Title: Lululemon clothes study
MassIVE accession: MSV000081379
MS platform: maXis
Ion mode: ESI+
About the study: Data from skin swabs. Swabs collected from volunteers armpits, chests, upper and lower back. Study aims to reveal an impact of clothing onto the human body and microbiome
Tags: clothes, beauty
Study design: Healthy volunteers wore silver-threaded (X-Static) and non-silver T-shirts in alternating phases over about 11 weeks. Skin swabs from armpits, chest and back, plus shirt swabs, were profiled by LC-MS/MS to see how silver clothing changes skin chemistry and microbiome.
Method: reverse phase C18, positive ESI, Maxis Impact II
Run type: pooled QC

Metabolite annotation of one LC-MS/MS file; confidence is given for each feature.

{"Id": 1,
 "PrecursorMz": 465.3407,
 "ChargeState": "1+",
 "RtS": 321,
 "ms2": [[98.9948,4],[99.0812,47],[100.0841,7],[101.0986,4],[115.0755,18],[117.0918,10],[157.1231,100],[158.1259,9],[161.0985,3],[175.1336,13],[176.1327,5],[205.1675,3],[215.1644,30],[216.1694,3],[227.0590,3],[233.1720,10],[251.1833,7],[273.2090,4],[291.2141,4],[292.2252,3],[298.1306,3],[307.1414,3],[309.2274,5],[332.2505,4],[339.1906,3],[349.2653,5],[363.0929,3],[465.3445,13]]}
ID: Ion formula C24H49O8+; adduct and structure open. (p = 0.98).
Fragment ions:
  99.0812 = C6H11O+
  115.0755 = C6H11O2+
  117.0918 = C6H13O2+
  157.1231 = C9H17O2+
  175.1336 = C9H19O3+
  215.1644 = C12H23O3+
  251.1833 = C12H27O5+
  309.2274 = C15H33O6+ (loss of C9H16O2)
  465.3445 = precursor

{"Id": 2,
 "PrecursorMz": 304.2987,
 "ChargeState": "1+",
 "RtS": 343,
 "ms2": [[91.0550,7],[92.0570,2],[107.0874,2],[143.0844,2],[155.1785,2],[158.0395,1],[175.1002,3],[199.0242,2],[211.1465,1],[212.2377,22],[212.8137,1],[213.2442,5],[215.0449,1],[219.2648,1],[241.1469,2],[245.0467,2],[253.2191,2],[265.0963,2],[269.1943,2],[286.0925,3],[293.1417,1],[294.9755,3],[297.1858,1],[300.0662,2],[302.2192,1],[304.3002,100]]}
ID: Ion formula C21H38N+; adduct and structure open. Likely class: Benzene and substituted derivatives. (p = 0.99).
Fragment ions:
  91.0550 = C7H7+
  107.0874 = C8H11+ (loss of C13H27N)
  155.1785 = C11H23+ (loss of C10H15N)
  212.2377 = C14H30N+ (loss of C7H8)
  304.3002 = precursor

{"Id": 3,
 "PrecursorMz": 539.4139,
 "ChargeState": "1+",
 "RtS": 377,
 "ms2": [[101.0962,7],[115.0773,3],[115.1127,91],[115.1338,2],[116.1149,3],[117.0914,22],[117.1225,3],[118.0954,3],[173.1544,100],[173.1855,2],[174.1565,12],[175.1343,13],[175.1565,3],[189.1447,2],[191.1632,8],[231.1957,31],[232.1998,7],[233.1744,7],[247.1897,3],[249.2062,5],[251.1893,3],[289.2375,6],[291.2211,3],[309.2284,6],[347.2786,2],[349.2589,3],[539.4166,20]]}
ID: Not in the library, but it fragments like PPG (8) (CC(O)COC(C)COC(C)COC(C)COC(C)COC(C)COC(C)COC(C)CO) offset by +56.0626 = +C4H8. (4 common, 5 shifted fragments) Formula C28H58O9, [M+H]+. The formula is firmer than the structure.
Fragment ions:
  101.0962 = C6H13O+
  115.0773 = C6H11O2+
  115.1127 = C7H15O+
  117.0914 = C6H13O2+
  173.1544 = C10H21O2+
  175.1343 = C9H19O3+
  231.1957 = C13H27O3+
  233.1744 = C12H25O4+
  289.2375 = C16H33O4+
  539.4166 = precursor

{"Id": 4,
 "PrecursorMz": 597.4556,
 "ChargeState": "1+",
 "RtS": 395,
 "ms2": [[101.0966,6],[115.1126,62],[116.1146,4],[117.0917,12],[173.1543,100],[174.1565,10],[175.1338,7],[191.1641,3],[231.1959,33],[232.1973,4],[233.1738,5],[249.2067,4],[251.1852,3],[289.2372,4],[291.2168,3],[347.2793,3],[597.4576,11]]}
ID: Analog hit: PPG (9) | CC(O)COC(C)COC(C)COC(C)COC(C)COC(C)COC(C)COC(C)COC(C)CO | [M+H]+ | delta +56.0626 | +C4H8. 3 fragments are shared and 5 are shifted. So [M+H]+ of C31H64O10. The link is tentative.
Fragment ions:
  101.0966 = C6H13O+
  115.1126 = C7H15O+
  117.0917 = C6H13O2+
  173.1543 = C10H21O2+
  175.1338 = C9H19O3+
  231.1959 = C13H27O3+
  233.1738 = C12H25O4+
  289.2372 = C16H33O4+
  597.4576 = precursor

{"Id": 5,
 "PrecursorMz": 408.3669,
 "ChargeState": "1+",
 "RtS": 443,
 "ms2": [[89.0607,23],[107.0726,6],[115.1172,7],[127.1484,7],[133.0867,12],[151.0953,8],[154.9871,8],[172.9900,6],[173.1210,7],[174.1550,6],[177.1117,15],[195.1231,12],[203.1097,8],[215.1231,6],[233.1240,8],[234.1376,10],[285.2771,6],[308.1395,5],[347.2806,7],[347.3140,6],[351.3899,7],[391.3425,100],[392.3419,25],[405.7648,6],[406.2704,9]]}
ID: Ion formula C22H50NO5+; adduct and structure open. Likely class: Organooxygen compounds. (p = 1.00).
Fragment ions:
  127.1484 = C9H19+
  151.0953 = C6H15O4+
  195.1231 = C8H19O5+
  347.3140 = C20H43O4+ (loss of C2H7NO)
  391.3425 = C22H47O5+ (loss of NH3)
  392.3419 = C21H46NO5+ (loss of CH4)
